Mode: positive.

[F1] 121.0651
[53.0396, 3%];
[59.0502, 5%];
[65.0394, 3%];
[67.0551, 8%] C5H7+ (C3H2O lost);
[77.0395, 6%] C6H5+ (C2H4O lost);
[79.0550, 21%] C6H7+ (C2H2O lost);
[84.9605, 11%];
[91.0550, 28%] C7H7+ (CH2O lost);
[93.0706, 100%] C7H9+ (CO lost);
[95.0498, 27%] C6H7O+ (C2H2 lost);
[103.0550, 9%] C8H7+ (H2O lost);
[105.0454, 10%];
[105.0704, 19%];
[119.0866, 5%];
[121.0655, 89%] precursor
Annotation: Composition C8H9O+; not identified further. Confidence 1.00. Retention 831 s.

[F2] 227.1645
[81.0706, 25%] C6H9+ (C7H14O3 lost);
[85.0655, 55%] C5H9O+ (C8H14O2 lost);
[95.0862, 30%] C7H11+ (C6H12O3 lost);
[107.0860, 30%] C8H11+ (C5H12O3 lost);
[109.0653, 41%] C7H9O+ (C6H14O2 lost);
[109.1017, 32%] C8H13+ (C5H10O3 lost);
[113.0602, 19%] C6H9O2+ (C7H14O lost);
[121.1016, 59%] C9H13+ (C4H10O3 lost);
[123.0809, 100%] C8H11O+ (C5H12O2 lost);
[131.0859, 26%] C10H11+ (C3H12O3 lost);
[135.0808, 20%];
[135.1170, 22%] C10H15+ (C3H8O3 lost);
[145.1014, 20%] C11H13+ (C2H10O3 lost);
[149.0965, 56%] C10H13O+ (C3H10O2 lost);
[149.1328, 26%] C11H17+ (C2H6O3 lost);
[163.1121, 35%] C11H15O+ (C2H8O2 lost);
[167.1069, 32%] C10H15O2+ (C3H8O lost);
[169.0863, 75%] C9H13O3+ (C4H10 lost);
[191.1072, 54%];
[191.1434, 22%] C13H19O+ (2 H2O lost);
[209.1179, 39%];
[209.1540, 39%] C13H21O2+ (H2O lost)
Annotation: Likely formula C13H22O3 ([M+H]+, ion C13H23O3+). Confidence 0.97. Retention 831 s.

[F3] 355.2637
[81.0706, 17%] C6H9+;
[93.0705, 11%] C7H9+;
[95.0861, 18%] C7H11+;
[105.0704, 16%] C8H9+;
[107.0860, 16%] C8H11+;
[109.1017, 13%] C8H13+;
[119.0859, 12%] C9H11+;
[121.1015, 13%] C9H13+;
[131.0859, 9%] C10H11+;
[133.1014, 15%] C10H13+;
[135.1171, 12%] C10H15+;
[145.1015, 18%] C11H13+;
[147.1171, 17%] C11H15+;
[159.1171, 33%] C12H15+ (C12H20O2 lost);
[161.1328, 17%] C12H17+ (C12H18O2 lost);
[173.1328, 14%] C13H17+ (C11H18O2 lost);
[185.1329, 11%] C14H17+ (C10H18O2 lost);
[199.1486, 14%] C15H19+ (C9H16O2 lost);
[213.1642, 20%] C16H21+ (C8H14O2 lost);
[227.1797, 10%] C17H23+ (C7H12O2 lost);
[337.2533, 15%] C24H33O+ (H2O lost);
[355.2636, 100%] precursor
Annotation: Composition C24H35O2+; not identified further. Possibly formed in the source. Confidence 1.00. Retention 832 s.

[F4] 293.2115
[67.0551, 29%] C5H7+;
[81.0706, 35%] C6H9+;
[91.0549, 33%] C7H7+;
[93.0706, 37%] C7H9+;
[95.0498, 35%] C6H7O+ (C12H22O2 lost);
[95.0862, 50%] C7H11+ (C11H18O3 lost);
[105.0705, 28%] C8H9+ (C10H20O3 lost);
[107.0861, 45%] C8H11+ (C10H18O3 lost);
[109.0653, 31%] C7H9O+ (C11H20O2 lost);
[109.1017, 43%] C8H13+ (C10H16O3 lost);
[119.0860, 47%] C9H11+ (C9H18O3 lost);
[121.1016, 35%] C9H13+ (C9H16O3 lost);
[123.0810, 67%] C8H11O+ (C10H18O2 lost);
[133.1015, 48%] C10H13+ (C8H16O3 lost);
[145.1016, 31%] C11H13+ (C7H16O3 lost);
[147.1173, 32%] C11H15+ (C7H14O3 lost);
[149.0963, 27%] C10H13O+ (C8H16O2 lost);
[151.1121, 81%] C10H15O+ (C8H14O2 lost);
[159.1172, 29%] C12H15+ (C6H14O3 lost);
[163.1123, 26%] C11H15O+ (C7H14O2 lost);
[275.2010, 100%] C18H27O2+ (H2O lost);
[293.2131, 73%] precursor
Annotation: Composition C18H29O3+; not identified further. Confidence 1.00. Retention 832 s.

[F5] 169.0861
[67.0551, 9%] C5H7+ (C4H6O3 lost);
[69.0708, 14%] C5H9+ (C4H4O3 lost);
[71.0499, 6%] C4H7O+ (C5H6O2 lost);
[79.0550, 7%] C6H7+ (C3H6O3 lost);
[81.0706, 53%] C6H9+ (C3H4O3 lost);
[85.0290, 7%] C4H5O2+ (C5H8O lost);
[93.0706, 14%] C7H9+ (C2H4O3 lost);
[95.0862, 29%] C7H11+ (C2H2O3 lost);
[105.0705, 6%] C8H9+ (CH2O2 + H2O lost);
[107.0861, 58%] C8H11+ (CH2O3 lost);
[109.0653, 100%] C7H9O+ (C2H4O2 lost);
[109.1017, 34%];
[111.0445, 19%] C6H7O2+ (C3H6O lost);
[123.0809, 38%] C8H11O+ (CH2O2 lost);
[123.1173, 35%];
[127.0389, 6%] C6H7O3+ (C3H6 lost);
[127.0759, 11%] C7H11O2+ (C2H2O lost);
[133.1016, 19%];
[151.0761, 8%] C9H11O2+ (H2O lost);
[151.1122, 26%];
[151.1487, 9%];
[169.0869, 20%] precursor
Annotation: Composition C9H13O3+; not identified further. Confidence 0.99. Retention 832 s.

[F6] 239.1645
[67.0552, 21%] C5H7+ (C9H16O3 lost);
[69.0708, 19%] C5H9+ (C9H14O3 lost);
[81.0707, 34%] C6H9+ (C8H14O3 lost);
[85.0655, 31%] C5H9O+ (C9H14O2 lost);
[93.0706, 18%] C7H9+ (C7H14O3 lost);
[95.0862, 50%] C7H11+ (C7H12O3 lost);
[97.0655, 24%] C6H9O+ (C8H14O2 lost);
[105.0704, 19%] C8H9+ (C6H14O3 lost);
[107.0861, 24%] C8H11+ (C6H12O3 lost);
[109.1018, 36%] C8H13+ (C6H10O3 lost);
[119.0861, 34%] C9H11+ (C5H12O3 lost);
[121.1016, 44%] C9H13+ (C5H10O3 lost);
[123.0808, 100%] C8H11O+ (C6H12O2 lost);
[125.0964, 27%] C8H13O+ (C6H10O2 lost);
[133.1017, 24%] C10H13+ (C4H10O3 lost);
[137.0964, 19%] C9H13O+ (C5H10O2 lost);
[161.1328, 20%] C12H17+ (C2H6O3 lost);
[163.1122, 30%] C11H15O+ (C3H8O2 lost);
[175.1487, 22%] C13H19+ (CH2O2 + H2O lost);
[179.1073, 27%] C11H15O2+ (C3H8O lost);
[199.0394, 24%];
[221.1539, 29%] C14H21O2+ (H2O lost)
Annotation: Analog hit: Walleminone | C=C1CC(O)C(O)C(C)C(=O)CC2C1CC2(C)C | [M+H]+ | delta -14.0157 | -CH2. (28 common, 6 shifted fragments) Likely C14H22O3, observed as [M+H]+. Likely change: one CH2 fewer (demethylated form or lower homolog). Treat the relationship as a lead only. Retention 833 s.

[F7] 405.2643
[95.0497, 16%] C6H7O+;
[95.0862, 23%] C7H11+;
[105.0704, 83%] C8H9+;
[107.0860, 23%] C8H11+;
[109.1017, 17%] C8H13+;
[133.1015, 21%] C10H13+;
[135.1172, 18%] C10H15+;
[145.1015, 30%] C11H13+;
[147.1171, 23%] C11H15+;
[159.1171, 21%] C12H15+;
[175.1120, 16%] C12H15O+;
[199.1484, 18%] C15H19+;
[235.1698, 17%] C15H23O2+ (C9H14O3 lost);
[263.2015, 27%] C17H27O2+ (C7H10O3 lost);
[305.2270, 22%] C23H29+ (CH8O5 lost);
[323.2378, 40%] C23H31O+ (CH6O4 lost);
[333.2219, 35%] C24H29O+ (H8O4 lost);
[341.2482, 100%] C23H33O2+ (CH2O2 + H2O lost);
[351.2324, 78%] C24H31O2+ (3 H2O lost);
[359.2590, 27%] C23H35O3+ (CH2O2 lost);
[369.2431, 96%] C24H33O3+ (2 H2O lost);
[387.2538, 85%] C24H35O4+ (H2O lost)
Annotation: Likely formula C24H36O5 ([M+H]+, ion C24H37O5+). Confidence 0.89. Retention 833 s.
Possible structures for C24H36O5 [M+H]+ (probability): 6,7-diketolithocholic acid, CC(CCC(=O)O)C1CCC2C3C(=O)C(=O)C4CC(O)CCC4(C)C3CCC12C, p=0.05 | CC(CCC(=O)O)C1CCC2C3CCC4CC(O)C(=O)C(=O)C4(C)C3CCC12C, p=0.04 | 2beta,3beta-Dihydroxy-6-oxo-5alpha-chol-7-en-24-oic acid, CC(CCC(=O)O)C1CCC2C3=CC(=O)C4CC(O)C(O)CC4(C)C3CCC21C, p=0.04 | other, p=0.87

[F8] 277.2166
[67.0552, 39%] C5H7+;
[69.0707, 22%] C5H9+;
[79.0551, 37%] C6H7+ (C12H22O2 lost);
[81.0707, 57%] C6H9+ (C12H20O2 lost);
[83.0863, 16%] C6H11+ (C12H18O2 lost);
[91.0549, 19%] C7H7+ (C11H22O2 lost);
[93.0705, 75%] C7H9+ (C11H20O2 lost);
[95.0862, 60%] C7H11+ (C11H18O2 lost);
[105.0705, 21%] C8H9+ (C10H20O2 lost);
[107.0860, 55%] C8H11+ (C10H18O2 lost);
[109.1017, 44%] C8H13+ (C10H16O2 lost);
[119.0859, 32%] C9H11+ (C9H18O2 lost);
[121.1016, 100%] C9H13+ (C9H16O2 lost);
[133.1017, 29%] C10H13+ (C8H16O2 lost);
[135.1172, 87%] C10H15+ (C8H14O2 lost);
[147.1172, 29%] C11H15+ (C7H14O2 lost);
[149.0967, 18%] C10H13O+ (C8H16O lost);
[149.1329, 38%] C11H17+ (C7H12O2 lost);
[161.1327, 18%] C12H17+ (C6H12O2 lost);
[235.1698, 95%] C15H23O2+ (C3H6 lost);
[241.1951, 17%] C18H25+ (2 H2O lost);
[277.2169, 83%] precursor
Annotation: Composition C18H29O2+; not identified further. Confidence 1.00. Retention 833 s.

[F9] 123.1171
[55.0552, 5%] C4H7+ (C5H8 lost);
[57.0707, 5%] C4H9+ (C5H6 lost);
[67.0551, 35%] C5H7+ (C4H8 lost);
[79.0187, 4%];
[79.0550, 64%] C6H7+ (C3H8 lost);
[81.0707, 100%] C6H9+ (C3H6 lost);
[93.0705, 5%] C7H9+ (C2H6 lost);
[95.0498, 41%];
[95.0862, 31%] C7H11+ (C2H4 lost);
[96.0451, 2%];
[105.0341, 8%];
[105.0453, 4%];
[105.0705, 5%];
[123.1173, 48%] precursor
Annotation: Composition C9H15+; not identified further. Confidence 1.00. Retention 833 s.

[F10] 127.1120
[53.0395, 6%] C4H5+ (C4H10O lost);
[55.0552, 9%] C4H7+ (C4H8O lost);
[57.0345, 20%] C3H5O+ (C5H10 lost);
[57.0709, 18%] C4H9+ (C4H6O lost);
[67.0551, 44%] C5H7+ (C3H8O lost);
[69.0343, 6%] C4H5O+ (C4H10 lost);
[69.0708, 22%] C5H9+ (C3H6O lost);
[71.0500, 30%] C4H7O+ (C4H8 lost);
[79.0550, 17%] C6H7+ (C2H8O lost);
[81.0343, 22%];
[81.0706, 100%] C6H9+ (C2H6O lost);
[83.0499, 11%] C5H7O+ (C3H8 lost);
[83.0863, 6%] C6H11+ (C2H4O lost);
[85.0292, 6%];
[85.0655, 36%] C5H9O+ (C3H6 lost);
[97.0291, 6%];
[99.0447, 6%];
[99.0811, 12%] C6H11O+ (C2H4 lost);
[109.0290, 36%];
[109.0653, 39%];
[109.1017, 73%] C8H13+ (H2O lost);
[127.1120, 9%] precursor
Annotation: Composition C8H15O+; not identified further. Possibly formed in the source. Confidence 1.00. Retention 834 s.

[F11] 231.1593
[57.0709, 45%] C4H9+ (C8H14O4 lost);
[67.0551, 14%] C5H7+ (C7H16O4 lost);
[69.0707, 11%] C5H9+ (C7H14O4 lost);
[79.0550, 10%] C6H7+ (C6H16O4 lost);
[81.0707, 13%] C6H9+ (C6H14O4 lost);
[91.0550, 21%] C7H7+ (C5H16O4 lost);
[93.0705, 17%] C7H9+ (C5H14O4 lost);
[95.0862, 17%] C7H11+ (C5H12O4 lost);
[105.0704, 20%] C8H9+ (C4H14O4 lost);
[107.0861, 16%] C8H11+ (C4H12O4 lost);
[109.1016, 29%] C8H13+ (C4H10O4 lost);
[117.0705, 10%] C9H9+ (C3H14O4 lost);
[121.1015, 10%] C9H13+ (C3H10O4 lost);
[127.1121, 100%] C8H15O+ (C4H8O3 lost);
[131.0859, 18%] C10H11+ (C2H12O4 lost);
[135.0443, 9%];
[143.0859, 14%] C11H11+ (CH12O4 lost);
[145.1015, 12%] C11H13+ (CH10O4 lost);
[157.1015, 14%];
[159.1171, 21%] C12H15+ (H8O4 lost);
[185.1329, 27%];
[213.1281, 12%]
Annotation: Likely formula C12H22O4 ([M+H]+, ion C12H23O4+). Confidence 0.95. Retention 834 s.
Possible structures for C12H22O4 [M+H]+ (probability): CCCCCCCC(=O)CC(O)CC(=O)O (in silico), p=0.19 | other, p=0.81

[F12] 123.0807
[53.0396, 1%];
[55.0552, 2%] C4H7+ (C4H4O lost);
[57.0708, 2%] C4H9+ (C4H2O lost);
[67.0551, 13%] C5H7+ (C3H4O lost);
[79.0186, 2%] C5H3O+ (C3H8 lost);
[79.0550, 27%] C6H7+ (C2H4O lost);
[81.0706, 40%] C6H9+ (C2H2O lost);
[88.0240, 2%];
[93.0705, 2%] C7H9+ (CH2O lost);
[95.0497, 16%] C6H7O+ (C2H4 lost);
[95.0862, 14%] C7H11+ (CO lost);
[105.0340, 4%];
[105.0453, 1%];
[105.0706, 2%] C8H9+ (H2O lost);
[123.0809, 100%] precursor
Annotation: Composition C8H11O+; not identified further. Confidence 1.00. Retention 834 s.

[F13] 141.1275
[55.0552, 14%] C4H7+ (C5H10O lost);
[57.0345, 14%] C3H5O+ (C6H12 lost);
[57.0709, 12%] C4H9+ (C5H8O lost);
[67.0551, 33%] C5H7+ (C4H10O lost);
[71.0500, 17%] C4H7O+ (C5H10 lost);
[71.0863, 7%] C5H11+ (C4H6O lost);
[79.0551, 11%] C6H7+ (C3H10O lost);
[81.0343, 9%];
[81.0707, 56%] C6H9+ (C3H8O lost);
[83.0499, 7%] C5H7O+ (C4H10 lost);
[83.0863, 52%] C6H11+ (C3H6O lost);
[85.0291, 12%];
[85.0656, 8%] C5H9O+ (C4H8 lost);
[95.0498, 14%];
[95.0862, 100%] C7H11+ (C2H6O lost);
[97.0655, 14%] C6H9O+ (C3H8 lost);
[99.0448, 7%];
[99.0810, 44%] C6H11O+ (C3H6 lost);
[123.0081, 5%];
[123.0810, 41%];
[123.1173, 45%] C9H15+ (H2O lost);
[141.1277, 7%] precursor
Annotation: Likely formula C9H16O ([M+H]+, ion C9H17O+). Confidence 0.95. Retention 835 s.

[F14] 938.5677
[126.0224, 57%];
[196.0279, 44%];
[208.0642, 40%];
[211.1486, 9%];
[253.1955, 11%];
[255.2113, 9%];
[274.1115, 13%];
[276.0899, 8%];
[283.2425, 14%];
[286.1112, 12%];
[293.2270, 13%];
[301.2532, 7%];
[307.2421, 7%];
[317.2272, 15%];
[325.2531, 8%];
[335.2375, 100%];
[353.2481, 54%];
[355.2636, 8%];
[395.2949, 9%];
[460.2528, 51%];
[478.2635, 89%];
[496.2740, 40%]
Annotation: Unassigned. Retention 835 s.

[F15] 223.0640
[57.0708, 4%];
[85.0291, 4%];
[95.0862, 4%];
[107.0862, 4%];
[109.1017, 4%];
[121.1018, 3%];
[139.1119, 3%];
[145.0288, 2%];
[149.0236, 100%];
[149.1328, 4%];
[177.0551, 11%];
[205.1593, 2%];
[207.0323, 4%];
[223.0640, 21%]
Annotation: No confident match or formula. Retention 836 s.

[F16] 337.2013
[95.0861, 10%] C7H11+;
[107.0860, 8%] C8H11+;
[109.1016, 11%] C8H13+;
[121.1015, 6%] C9H13+;
[123.0808, 10%] C8H11O+;
[123.1172, 7%] C9H15+;
[135.0807, 8%] C9H11O+;
[139.1121, 9%] C9H15O+ (C10H14O4 lost);
[149.0964, 7%] C10H13O+ (C9H16O4 lost);
[151.0757, 10%] C9H11O2+ (C10H18O3 lost);
[163.0756, 76%] C10H11O2+ (C9H18O3 lost);
[165.0913, 39%] C10H13O2+ (C9H16O3 lost);
[181.0863, 7%] C10H13O3+ (C9H16O2 lost);
[203.1069, 12%] C13H15O2+ (C6H14O3 lost);
[205.1227, 7%] C13H17O2+ (C6H12O3 lost);
[255.2109, 8%];
[273.1856, 8%] C18H25O2+ (CH2O2 + H2O lost);
[273.2218, 11%];
[283.1701, 15%] C19H23O2+ (3 H2O lost);
[301.1812, 63%] C19H25O3+ (2 H2O lost);
[301.2167, 9%];
[319.1913, 100%] C19H27O4+ (H2O lost)
Annotation: Composition C19H29O5+; not identified further. Confidence 1.00. Retention 836 s.

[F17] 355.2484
[81.0706, 61%] C6H9+;
[93.0705, 34%] C7H9+;
[95.0862, 58%] C7H11+;
[105.0704, 52%] C8H9+;
[107.0860, 56%] C8H11+;
[109.1017, 47%] C8H13+;
[119.0859, 38%] C9H11+;
[121.1016, 44%] C9H13+;
[133.1015, 50%] C10H13+;
[135.1171, 32%] C10H15+;
[145.1015, 53%] C11H13+;
[147.1170, 50%] C11H15+;
[159.1172, 100%] C12H15+ (C8H20O5 lost);
[161.1327, 51%] C12H17+ (C8H18O5 lost);
[173.1330, 43%] C13H17+ (C7H18O5 lost);
[199.1487, 39%];
[213.1642, 78%];
[227.1797, 33%] C17H23+ (C3H12O5 lost);
[241.1954, 34%] C18H25+ (C2H10O5 lost);
[301.2165, 35%] C20H29O2+ (3 H2O lost);
[319.2392, 36%];
[337.2534, 59%]
Annotation: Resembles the [M+H]+ spectrum of Muricholic acid (CC(CCC(=O)O)C1CCC2C3C(O)C(O)C4CC(O)CCC4(C)C3CCC12C, m/z 409.2949); the precursor differs by -C4H6. (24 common, 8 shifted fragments) That gives C20H34O5 ([M+H]+). The link is tentative. Retention 836 s.

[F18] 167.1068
[57.0345, 13%] C3H5O+ (C7H10O lost);
[79.0550, 21%] C6H7+ (C4H8O2 lost);
[81.0706, 25%] C6H9+ (C4H6O2 lost);
[93.0705, 89%] C7H9+ (C3H6O2 lost);
[95.0861, 17%] C7H11+ (C3H4O2 lost);
[97.0654, 15%] C6H9O+ (C4H6O lost);
[107.0497, 17%] C7H7O+ (C3H8O lost);
[107.0861, 89%] C8H11+ (C2H4O2 lost);
[109.0655, 24%] C7H9O+ (C3H6O lost);
[109.1018, 22%] C8H13+ (C2H2O2 lost);
[111.0811, 15%] C7H11O+ (C3H4O lost);
[121.0653, 45%] C8H9O+ (C2H6O lost);
[121.1016, 77%] C9H13+ (CH2O2 lost);
[123.1173, 100%] C9H15+ (CO2 lost);
[125.0966, 13%] C8H13O+ (C2H2O lost);
[139.1122, 14%] C9H15O+ (CO lost);
[149.0238, 51%];
[149.0453, 21%];
[149.0601, 27%];
[149.0966, 44%] C10H13O+ (H2O lost);
[149.1328, 39%];
[167.1070, 60%] precursor
Annotation: Composition C10H15O2+; not identified further. Confidence 1.00. Retention 837 s.

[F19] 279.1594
[57.0708, 8%] C4H9+;
[67.0551, 56%] C5H7+;
[69.0708, 11%] C5H9+;
[81.0706, 97%] C6H9+ (C10H14O4 lost);
[83.0863, 16%] C6H11+ (C10H12O4 lost);
[93.0706, 12%] C7H9+ (C9H14O4 lost);
[95.0862, 100%] C7H11+ (C9H12O4 lost);
[97.1018, 13%] C7H13+ (C9H10O4 lost);
[107.0861, 12%] C8H11+ (C8H12O4 lost);
[109.1017, 54%] C8H13+ (C8H10O4 lost);
[119.0861, 10%] C9H11+ (C7H12O4 lost);
[121.1017, 25%] C9H13+ (C7H10O4 lost);
[123.1173, 29%] C9H15+ (C7H8O4 lost);
[133.1017, 12%] C10H13+ (C6H10O4 lost);
[135.1172, 16%] C10H15+ (C6H8O4 lost);
[137.1329, 12%] C10H17+ (C6H6O4 lost);
[147.1172, 15%] C11H15+ (C5H8O4 lost);
[149.0237, 53%] C8H5O3+ (C8H18O lost);
[161.1328, 17%] C12H17+ (C4H6O4 lost);
[179.1435, 8%] C12H19O+ (C4H4O3 lost);
[243.2111, 8%];
[261.2220, 15%]
Annotation: Likely formula C16H22O4 ([M+H]+, ion C16H23O4+). Confidence 0.99. Retention 837 s.

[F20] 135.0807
[53.0396, 4%] C4H5+ (C5H6O lost);
[57.0345, 2%];
[59.0501, 17%] C3H7O+ (C6H4 lost);
[67.0550, 4%];
[73.0293, 10%];
[73.0656, 75%];
[77.0394, 6%] C6H5+ (C3H6O lost);
[79.0550, 28%] C6H7+ (C3H4O lost);
[81.0705, 2%];
[89.0603, 13%];
[91.0548, 10%] C7H7+ (C2H4O lost);
[93.0706, 23%] C7H9+ (C2H2O lost);
[95.0499, 34%] C6H7O+ (C3H4 lost);
[105.0453, 11%];
[105.0707, 4%] C8H9+ (CH2O lost);
[107.0497, 100%] C7H7O+ (C2H4 lost);
[107.0862, 47%] C8H11+ (CO lost);
[109.0654, 4%];
[117.0707, 5%] C9H9+ (H2O lost);
[135.0809, 53%] precursor
Annotation: Composition C9H11O+; not identified further. Confidence 1.00. Retention 837 s.

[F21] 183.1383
[57.0708, 27%] C4H9+ (C7H10O2 lost);
[67.0552, 30%] C5H7+ (C6H12O2 lost);
[81.0707, 75%] C6H9+ (C5H10O2 lost);
[83.0863, 25%] C6H11+ (C5H8O2 lost);
[85.0654, 23%] C5H9O+ (C6H10O lost);
[95.0862, 100%] C7H11+ (C4H8O2 lost);
[105.0341, 54%];
[107.0862, 36%] C8H11+ (C3H8O2 lost);
[109.1017, 54%] C8H13+ (C3H6O2 lost);
[113.9642, 32%];
[119.0859, 24%] C9H11+ (C2H8O2 lost);
[121.1017, 25%] C9H13+ (C2H6O2 lost);
[123.0446, 25%];
[123.0810, 94%] C8H11O+ (C3H8O lost);
[123.1172, 77%] C9H15+ (C2H4O2 lost);
[125.0965, 44%] C8H13O+ (C3H6O lost);
[137.0965, 34%] C9H13O+ (C2H6O lost);
[137.1328, 24%] C10H17+ (CH2O2 lost);
[147.1173, 38%] C11H15+ (2 H2O lost);
[165.0913, 36%];
[165.1277, 38%] C11H17O+ (H2O lost);
[183.1382, 36%] precursor
Annotation: Likely formula C11H18O2 ([M+H]+, ion C11H19O2+). Confidence 0.95. Retention 837 s.

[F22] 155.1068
[55.0553, 3%];
[57.0345, 3%];
[67.0551, 31%] C5H7+ (C4H8O2 lost);
[69.0708, 4%] C5H9+ (C4H6O2 lost);
[71.0500, 3%];
[81.0707, 18%] C6H9+ (C3H6O2 lost);
[85.0655, 2%];
[91.0548, 2%];
[93.0707, 6%] C7H9+ (C2H6O2 lost);
[95.0498, 10%] C6H7O+ (C3H8O lost);
[95.0862, 32%] C7H11+ (C2H4O2 lost);
[97.0655, 9%] C6H9O+ (C3H6O lost);
[99.0446, 3%];
[109.0651, 6%] C7H9O+ (C2H6O lost);
[109.1017, 100%] C8H13+ (CH2O2 lost);
[110.1050, 2%];
[111.0810, 2%];
[113.0602, 9%] C6H9O2+ (C3H6 lost);
[119.0861, 3%];
[137.0965, 37%] C9H13O+ (H2O lost);
[137.1326, 3%];
[155.1071, 21%] precursor
Annotation: Composition C9H15O2+; not identified further. Confidence 1.00. Retention 838 s.

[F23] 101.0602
[53.0396, 3%];
[55.0188, 2%];
[55.0552, 100%] C4H7+ (CH2O2 lost);
[59.0501, 34%] C3H7O+ (C2H2O lost);
[59.0614, 6%];
[60.0454, 3%];
[83.0499, 100%] C5H7O+ (H2O lost);
[101.0603, 40%] precursor
Annotation: Likely formula C5H8O2 ([M+H]+, ion C5H9O2+). Confidence 0.96. Retention 838 s.
Possible structures for C5H8O2 [M+H]+ (probability): 5-valerolactone, O=C1CCCCO1, p=0.47 | pent-2-enoic acid, CCC=CC(=O)O, p=0.09 | 4-ethyloxetan-2-one, CCC1CC(=O)O1, p=0.05 | other, p=0.39

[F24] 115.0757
[55.0188, 2%];
[55.0552, 16%] C4H7+ (C2H4O2 lost);
[57.0345, 5%] C3H5O+ (C3H6O lost);
[59.0501, 7%] C3H7O+ (C3H4O lost);
[69.0344, 4%];
[69.0708, 100%] C5H9+ (CH2O2 lost);
[70.0660, 4%];
[71.0500, 2%];
[73.0294, 2%];
[73.0657, 17%] C4H9O+ (C2H2O lost);
[75.0269, 4%];
[79.0552, 3%];
[87.0448, 3%];
[93.0372, 3%];
[97.0290, 4%];
[97.0655, 30%] C6H9O+ (H2O lost);
[115.0760, 14%] precursor
Annotation: Likely formula C6H10O2 ([M+H]+, ion C6H11O2+). Confidence 0.99. Retention 839 s.

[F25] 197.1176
[67.0551, 21%] C5H7+ (C6H10O3 lost);
[69.0708, 19%] C5H9+ (C6H8O3 lost);
[81.0707, 62%] C6H9+ (C5H8O3 lost);
[83.0863, 16%] C6H11+ (C5H6O3 lost);
[95.0862, 100%] C7H11+ (C4H6O3 lost);
[97.0654, 18%] C6H9O+ (C5H8O2 lost);
[109.1018, 60%] C8H13+ (C3H4O3 lost);
[119.0860, 36%] C9H11+ (C2H6O3 lost);
[121.1016, 46%] C9H13+ (C2H4O3 lost);
[123.0810, 76%] C8H11O+ (C3H6O2 lost);
[123.1173, 16%] C9H15+ (C2H2O3 lost);
[133.1016, 29%] C10H13+ (CH2O2 + H2O lost);
[135.1171, 22%] C10H15+ (CH2O3 lost);
[137.0599, 22%] C8H9O2+ (C3H8O lost);
[137.0965, 72%] C9H13O+ (C2H4O2 lost);
[137.1328, 70%];
[139.0758, 29%] C8H11O2+ (C3H6O lost);
[151.1485, 46%];
[161.1329, 56%];
[179.1074, 32%] C11H15O2+ (H2O lost);
[179.1435, 50%];
[197.1172, 34%] precursor
Annotation: Composition C11H17O3+; not identified further. Confidence 1.00. Retention 840 s.

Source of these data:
Species: Mus musculus
Acquired on: Q-Exactive
Study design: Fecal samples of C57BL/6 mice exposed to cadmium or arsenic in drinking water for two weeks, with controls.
Sample: time: 2 weeks exposure; strain: C57BL/6; method: nanoLC Q-Exactive positive DDA; medium: drinking water; material: feces
Dataset: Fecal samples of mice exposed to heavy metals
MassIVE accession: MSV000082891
